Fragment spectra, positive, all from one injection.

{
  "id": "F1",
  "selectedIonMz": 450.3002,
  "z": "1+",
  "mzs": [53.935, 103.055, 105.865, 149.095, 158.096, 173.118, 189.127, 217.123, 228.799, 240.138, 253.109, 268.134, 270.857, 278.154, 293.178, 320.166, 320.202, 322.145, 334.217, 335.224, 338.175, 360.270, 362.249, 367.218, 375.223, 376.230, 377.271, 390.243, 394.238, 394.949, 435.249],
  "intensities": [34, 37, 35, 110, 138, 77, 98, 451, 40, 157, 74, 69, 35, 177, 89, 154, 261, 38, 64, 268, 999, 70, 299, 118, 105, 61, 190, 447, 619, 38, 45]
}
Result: Likely formula C29H39NO3 ([M+H]+, ion C29H40NO3+). Estimated probability 0.94. Retention time: 20.1 min.
Assigned peaks: 149.095 C10H13O+ | 158.096 C11H12N+ | 189.127 C13H17O+ | 217.123 C14H17O2+ | 240.138 C16H18NO+ | 278.154 C19H20NO+ (loss of C10H20O2) | 335.224 C23H29NO+• | 338.175 C21H24NO3+ (loss of C8H16) | 377.271 C26H35NO+• | 390.243 C26H32NO2+ (loss of C3H8O) | 394.238 C25H32NO3+ (loss of C4H8)

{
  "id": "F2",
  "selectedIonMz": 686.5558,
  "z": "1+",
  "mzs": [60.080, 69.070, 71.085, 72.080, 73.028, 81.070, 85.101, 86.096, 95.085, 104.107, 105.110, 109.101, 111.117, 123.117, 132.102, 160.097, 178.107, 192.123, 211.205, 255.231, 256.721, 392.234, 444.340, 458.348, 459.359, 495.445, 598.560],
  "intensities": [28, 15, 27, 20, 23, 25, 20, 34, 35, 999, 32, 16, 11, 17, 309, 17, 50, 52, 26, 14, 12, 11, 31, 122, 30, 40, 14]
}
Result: Likely formula C39H75NO8 ([M+H]+, ion C39H76NO8+). Likely class: Glycerolipids. Estimated probability 0.97. Retention time: 20.8 min.
Assigned peaks: 104.107 C5H14NO+ | 132.102 C6H14NO2+ | 178.107 C7H16NO4+ | 192.123 C8H18NO4+ | 458.348 C25H48NO6+

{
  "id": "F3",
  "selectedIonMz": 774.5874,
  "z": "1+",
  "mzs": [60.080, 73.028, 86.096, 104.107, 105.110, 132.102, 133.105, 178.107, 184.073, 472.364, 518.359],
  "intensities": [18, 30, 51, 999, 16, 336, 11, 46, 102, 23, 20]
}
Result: Best ion formula, uncertain: C46H80NO8+. Retention time: 20.9 min.
Assigned peaks: 86.096 C5H12N+ | 104.107 C5H14NO+ | 132.102 C6H14NO2+ | 178.107 C7H16NO4+ | 184.073 C9H12O4+•

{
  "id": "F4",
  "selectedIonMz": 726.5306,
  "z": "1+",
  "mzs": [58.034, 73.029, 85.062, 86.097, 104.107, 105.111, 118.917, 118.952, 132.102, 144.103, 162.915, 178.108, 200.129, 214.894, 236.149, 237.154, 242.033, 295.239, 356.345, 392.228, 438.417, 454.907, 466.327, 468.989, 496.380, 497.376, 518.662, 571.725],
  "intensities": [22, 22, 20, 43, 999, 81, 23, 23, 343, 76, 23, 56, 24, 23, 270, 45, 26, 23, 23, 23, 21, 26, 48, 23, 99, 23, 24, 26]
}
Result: Lipid: DGTS 34:7 (C44H71NO7, [M+H]+). Only the total of carbons and double bonds is known. Retention time: 21.2 min.
Assigned peaks: 132.102 C6H14NO2+ | 236.149 C10H22NO5+

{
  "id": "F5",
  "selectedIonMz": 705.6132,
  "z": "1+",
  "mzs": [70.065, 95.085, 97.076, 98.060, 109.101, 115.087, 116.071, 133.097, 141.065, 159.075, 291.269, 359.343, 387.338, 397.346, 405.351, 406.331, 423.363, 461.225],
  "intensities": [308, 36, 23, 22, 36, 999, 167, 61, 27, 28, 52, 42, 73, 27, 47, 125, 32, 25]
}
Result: Likely formula C43H80N2O5 ([M+H]+, ion C43H81N2O5+). Likely class: Carboxylic acids and derivatives. Estimated probability 0.94. Retention time: 21.3 min.
Assigned peaks: 70.065 C4H8N+ | 115.087 C5H11N2O+ | 116.071 C5H10NO2+ | 133.097 C5H13N2O2+ | 406.331 C25H44NO3+
Chance of each structure for C43H80N2O5 [M+H]+: CCCCCCCCC=CCCCCCCCC(=O)OC(CCCCCCCC=CCCCCCCCC)CC(=O)NC(CCCN)C(=O)O (in silico), p=0.19 | CCCCCCCCC=CCCCCCCCC(=O)OC(C=CCCCCCCCC)CCCCCCCCC(=O)NC(CCCN)C(=O)O, p=0.06 | none of these, p=0.75

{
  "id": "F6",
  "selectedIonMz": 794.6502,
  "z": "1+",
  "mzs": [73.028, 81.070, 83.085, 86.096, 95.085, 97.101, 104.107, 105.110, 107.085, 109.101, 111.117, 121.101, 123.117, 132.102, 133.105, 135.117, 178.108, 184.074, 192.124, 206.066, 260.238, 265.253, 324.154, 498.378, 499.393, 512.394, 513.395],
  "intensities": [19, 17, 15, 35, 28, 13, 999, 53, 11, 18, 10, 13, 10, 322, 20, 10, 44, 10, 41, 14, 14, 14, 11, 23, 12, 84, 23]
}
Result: Likely formula C47H87NO8 ([M+H]+, ion C47H88NO8+). Estimated probability 0.95. Retention time: 21.8 min.
Assigned peaks: 104.107 C5H14NO+ | 132.102 C6H14NO2+ | 178.108 C7H16NO4+ | 192.124 C8H18NO4+ | 512.394 C29H54NO6+

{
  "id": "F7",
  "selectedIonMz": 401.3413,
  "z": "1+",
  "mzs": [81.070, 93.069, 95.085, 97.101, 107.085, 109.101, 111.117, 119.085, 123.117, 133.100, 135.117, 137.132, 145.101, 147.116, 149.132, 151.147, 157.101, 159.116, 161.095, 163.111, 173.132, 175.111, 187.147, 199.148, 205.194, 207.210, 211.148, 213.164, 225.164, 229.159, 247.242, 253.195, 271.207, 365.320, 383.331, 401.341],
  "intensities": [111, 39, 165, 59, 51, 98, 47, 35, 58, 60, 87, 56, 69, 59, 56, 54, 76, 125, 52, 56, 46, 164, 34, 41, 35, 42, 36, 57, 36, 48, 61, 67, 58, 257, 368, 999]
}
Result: Likely formula C27H44O2 ([M+H]+, ion C27H45O2+). Likely class: Steroids and steroid derivatives. Estimated probability 0.87. Retention time: 22.0 min.
Assigned peaks: 81.070 C6H9+ | 93.069 C7H9+ | 95.085 C7H11+ | 97.101 C7H13+ | 107.085 C8H11+ | 109.101 C8H13+ | 111.117 C8H15+ | 119.085 C9H11+ | 123.117 C9H15+ | 133.100 C10H13+ | 135.117 C10H15+ | 137.132 C10H17+ | 145.101 C11H13+ | 147.116 C11H15+ | 149.132 C11H17+ | 151.147 C11H19+ | 157.101 C12H13+ | 159.116 C12H15+ | 161.095 C11H13O+ | 163.111 C11H15O+ | 173.132 C13H17+ | 175.111 C12H15O+ | 187.147 C14H19+ | 199.148 C15H19+ | 205.194 C15H25+ (loss of C12H20O2) | 207.210 C15H27+ (loss of C12H18O2) | 211.148 C16H19+ (loss of C11H26O2) | 213.164 C16H21+ (loss of C11H24O2) | 229.159 C16H21O+ (loss of C11H24O) | 247.242 C18H31+ (loss of C9H14O2) | 365.320 C27H41+ (loss of 2 H2O) | 383.331 C27H43O+ (loss of H2O) | 401.341 precursor
Chance of each structure for C27H44O2 [M+H]+: CC(C)CCCC(C)C1CCC2C3CC(O)C4=CC(=O)CCC4(C)C3CCC12C, p=0.15 | CC(C)CCCC(C)C1CCC2C3CCC45OC4C(=O)CCC5(C)C3CCC12C, p=0.08 | CC(C)CCCC(C)C1CCC2C3C(O)CC4=CCC(=O)CC4(C)C3CCC12C, p=0.07 | none of these, p=0.70

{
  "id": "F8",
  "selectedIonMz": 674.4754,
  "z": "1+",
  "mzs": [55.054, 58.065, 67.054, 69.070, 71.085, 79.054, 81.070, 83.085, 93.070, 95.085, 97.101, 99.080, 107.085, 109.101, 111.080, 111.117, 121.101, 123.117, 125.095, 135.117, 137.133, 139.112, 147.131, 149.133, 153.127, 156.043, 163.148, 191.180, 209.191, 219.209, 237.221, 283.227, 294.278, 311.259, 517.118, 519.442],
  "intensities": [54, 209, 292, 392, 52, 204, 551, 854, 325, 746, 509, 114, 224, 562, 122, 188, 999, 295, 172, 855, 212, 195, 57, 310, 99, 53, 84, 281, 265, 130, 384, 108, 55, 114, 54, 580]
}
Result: Likely formula C36H68NO8P ([M+H]+, ion C36H69NO8P+). Likely class: Glycerophospholipids. Estimated probability 1.00. Retention time: 22.3 min.
Assigned peaks: 55.054 C4H7+ | 58.065 C3H8N+ | 67.054 C5H7+ | 69.070 C5H9+ | 71.085 C5H11+ | 79.054 C6H7+ | 81.070 C6H9+ | 83.085 C6H11+ | 93.070 C7H9+ | 95.085 C7H11+ | 97.101 C7H13+ | 99.080 C6H11O+ | 107.085 C8H11+ | 109.101 C8H13+ | 111.080 C7H11O+ | 111.117 C8H15+ | 121.101 C9H13+ | 123.117 C9H15+ | 125.095 C8H13O+ | 135.117 C10H15+ | 137.133 C10H17+ | 139.112 C9H15O+ | 149.133 C11H17+ | 153.127 C10H17O+ | 156.043 C3H11NO4P+ | 163.148 C12H19+ | 191.180 C14H23+ | 209.191 C14H25O+ | 237.221 C16H29O+ | 283.227 C17H31O3+ | 294.278 C19H36NO+ | 311.259 C19H35O3+ | 519.442 C33H59O4+ (loss of C3H10NO4P)
Chance of each structure for C36H68NO8P [M+H]+: CCCCC=CCCCCCCCC(=O)OC(COC(=O)CCCCCCCC=CCCCCCC)COP(=O)(O)OCCNC, p=0.11 | CCCCC=CCCCCCCCC(=O)OCC(COP(=O)(O)OCCNC)OC(=O)CCCCCCCC=CCCCCCC, p=0.11 | none of these, p=0.78

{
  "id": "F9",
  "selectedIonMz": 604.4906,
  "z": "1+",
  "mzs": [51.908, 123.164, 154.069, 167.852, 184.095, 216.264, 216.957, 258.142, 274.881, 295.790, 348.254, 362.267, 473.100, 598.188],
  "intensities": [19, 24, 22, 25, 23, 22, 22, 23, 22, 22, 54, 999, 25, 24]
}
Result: Likely formula C35H67NO5 ([M+Na]+, ion C35H67NNaO5+). Likely class: Carboxylic acids and derivatives. This ion alone may not settle the call. Estimated probability 0.92. Retention time: 22.4 min.
Assigned peaks: 362.267 C20H37NNaO3+

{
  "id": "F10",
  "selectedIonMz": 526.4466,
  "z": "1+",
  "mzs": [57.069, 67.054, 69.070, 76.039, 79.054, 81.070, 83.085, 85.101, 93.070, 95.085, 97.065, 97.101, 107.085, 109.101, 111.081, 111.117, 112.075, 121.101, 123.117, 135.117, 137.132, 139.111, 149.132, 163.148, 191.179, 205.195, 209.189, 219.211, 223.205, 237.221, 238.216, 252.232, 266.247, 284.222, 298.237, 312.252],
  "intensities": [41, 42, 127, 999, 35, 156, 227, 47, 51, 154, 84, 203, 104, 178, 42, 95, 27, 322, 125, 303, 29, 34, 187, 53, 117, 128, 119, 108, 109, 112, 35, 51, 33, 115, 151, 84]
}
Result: Ion formula C31H60NO5+; adduct and structure open. Likely class: Carboxylic acids and derivatives. Estimated probability 1.00. Retention time: 23.2 min.
Assigned peaks: 57.069 C4H9+ | 67.054 C5H7+ | 69.070 C5H9+ | 76.039 C2H6NO2+ | 81.070 C6H9+ | 83.085 C6H11+ | 85.101 C6H13+ | 93.070 C7H9+ | 95.085 C7H11+ | 97.065 C6H9O+ | 97.101 C7H13+ | 107.085 C8H11+ | 109.101 C8H13+ | 111.081 C7H11O+ | 111.117 C8H15+ | 121.101 C9H13+ | 123.117 C9H15+ | 135.117 C10H15+ | 149.132 C11H17+ | 163.148 C12H19+ | 191.179 C14H23+ | 205.195 C15H25+ | 209.189 C14H25O+ | 219.211 C16H27+ | 223.205 C15H27O+ | 237.221 C16H29O+ | 252.232 C16H30NO+ | 284.222 C16H30NO3+ | 298.237 C17H32NO3+ | 312.252 C18H34NO3+

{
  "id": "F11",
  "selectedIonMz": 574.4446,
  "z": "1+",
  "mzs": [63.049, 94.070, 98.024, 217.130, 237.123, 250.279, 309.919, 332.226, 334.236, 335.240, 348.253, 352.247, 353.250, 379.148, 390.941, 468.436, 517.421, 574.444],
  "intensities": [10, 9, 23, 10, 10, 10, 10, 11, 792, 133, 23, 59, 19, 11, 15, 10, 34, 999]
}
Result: Likely formula C33H61NO5 ([M+Na]+, ion C33H61NNaO5+). Likely class: Carboxylic acids and derivatives. Estimated probability 0.97. Retention time: 23.5 min.
Assigned peaks: 334.236 C18H33NNaO3+ | 352.247 C18H35NNaO4+ | 517.421 C31H58NaO4+ (loss of C2H3NO) | 574.444 precursor
Chance of each structure for C33H61NO5 [M+Na]+: CC(C)CCCCCCCC=CCCC(=O)OC(CCCCCCCCCCC(C)C)CC(=O)NCC(=O)O, p=0.24 | 2-[8-[(Z)-pentadec-9-enoyl]oxyhexadecanoylamino]acetic acid, CCCCCC=CCCCCCCCC(=O)OC(CCCCCCCC)CCCCCCC(=O)NCC(=O)O, p=0.13 | none of these, p=0.63

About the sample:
Source given for the study: environmental samples
Mass spectrometer: Q Exactive
Preparation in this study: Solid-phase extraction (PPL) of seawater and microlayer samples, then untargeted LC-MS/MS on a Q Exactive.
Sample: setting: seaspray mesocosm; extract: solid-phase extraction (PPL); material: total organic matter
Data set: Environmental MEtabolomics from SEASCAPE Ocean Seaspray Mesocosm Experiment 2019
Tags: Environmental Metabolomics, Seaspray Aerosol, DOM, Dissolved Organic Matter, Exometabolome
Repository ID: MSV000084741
